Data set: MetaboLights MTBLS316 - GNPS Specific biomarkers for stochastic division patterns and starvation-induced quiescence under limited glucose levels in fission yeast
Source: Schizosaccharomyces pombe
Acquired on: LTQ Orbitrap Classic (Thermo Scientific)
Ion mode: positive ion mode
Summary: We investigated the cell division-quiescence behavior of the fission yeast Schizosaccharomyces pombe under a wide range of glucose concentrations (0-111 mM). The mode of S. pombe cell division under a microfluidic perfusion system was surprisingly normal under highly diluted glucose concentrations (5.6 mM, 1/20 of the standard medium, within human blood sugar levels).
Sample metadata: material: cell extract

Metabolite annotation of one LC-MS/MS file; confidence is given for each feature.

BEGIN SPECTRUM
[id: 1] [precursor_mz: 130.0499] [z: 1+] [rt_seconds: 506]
59.007 ... 57
84.044 ... 1000 C4H6NO+
104.951 ... 57
110.000 ... 158
110.020 ... 60
120.089 ... 57
130.050 ... 684 C5H8NO3+ (precursor)
END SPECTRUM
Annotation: C5H8NO3+; most likely C5H7NO3 as [M+H]+. No structure assigned.
Structure candidates for C5H7NO3 [M+H]+, most likely first: Pyroglutamic acid, O=C1CCC(C(=O)O)N1 21%; none of these 79%

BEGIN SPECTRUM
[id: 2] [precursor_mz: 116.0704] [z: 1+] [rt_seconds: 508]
84.044 ... 1000 C4H6NO+
99.049 ... 46
107.056 ... 44
110.000 ... 139
116.070 ... 123 C5H10NO2+ (precursor)
END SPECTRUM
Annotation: C5H10NO2+; most likely C5H9NO2 as [M+H]+. No structure assigned.
Structure candidates for C5H9NO2 [M+H]+, most likely first: 2-methoxy-3,4-dihydro-2H-pyrrol-5-ol, COC1CCC(O)=N1 14%; none of these 86%

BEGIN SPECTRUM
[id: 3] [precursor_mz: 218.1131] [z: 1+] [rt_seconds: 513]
82.067 ... 28
89.071 ... 62 C3H9N2O+
94.887 ... 26
110.000 ... 65
116.048 ... 35
125.871 ... 25
130.050 ... 39
156.065 ... 1000 C7H10NO3+
162.074 ... 38
172.109 ... 33
173.092 ... 417 C7H13N2O3+
183.077 ... 140 C8H11N2O3+
184.060 ... 424
197.042 ... 52
END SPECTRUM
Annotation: C8H16N3O4+; most likely C8H15N3O4 as [M+H]+. No structure assigned. Likely class: Carboxylic acids and derivatives.
Structure candidates for C8H15N3O4 [M+H]+, most likely first: Alanyl-l-glutamine, CC(N)C(=O)NC(CCC(N)=O)C(=O)O 6%; CC(NC(CCC(N)=O)C(=O)O)C(N)=O 5%; none of these 89%

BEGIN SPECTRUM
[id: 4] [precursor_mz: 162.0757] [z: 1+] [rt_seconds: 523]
56.049 ... 49 C3H6N+
74.059 ... 58 C3H8NO+
84.044 ... 81 C4H6NO+
102.055 ... 1000 C4H8NO2+
110.000 ... 14
116.070 ... 255 C5H10NO2+
120.065 ... 166 C4H10NO3+
130.050 ... 475 C5H8NO3+
162.076 ... 60 C6H12NO4+ (precursor)
END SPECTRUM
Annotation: C6H12NO4+; most likely C6H11NO4 as [M+H]+. No structure assigned. Likely class: Carboxylic acids and derivatives.

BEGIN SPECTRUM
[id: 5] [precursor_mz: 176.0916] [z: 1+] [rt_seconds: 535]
61.064 ... 50 C3H9O+
93.063 ... 65
110.000 ... 174
112.075 ... 364 C6H10NO+
130.086 ... 1000 C6H12NO2+
END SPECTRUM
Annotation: C7H14NO4+; most likely C7H13NO4 as [M+H]+. No structure assigned. Likely class: Carboxylic acids and derivatives.
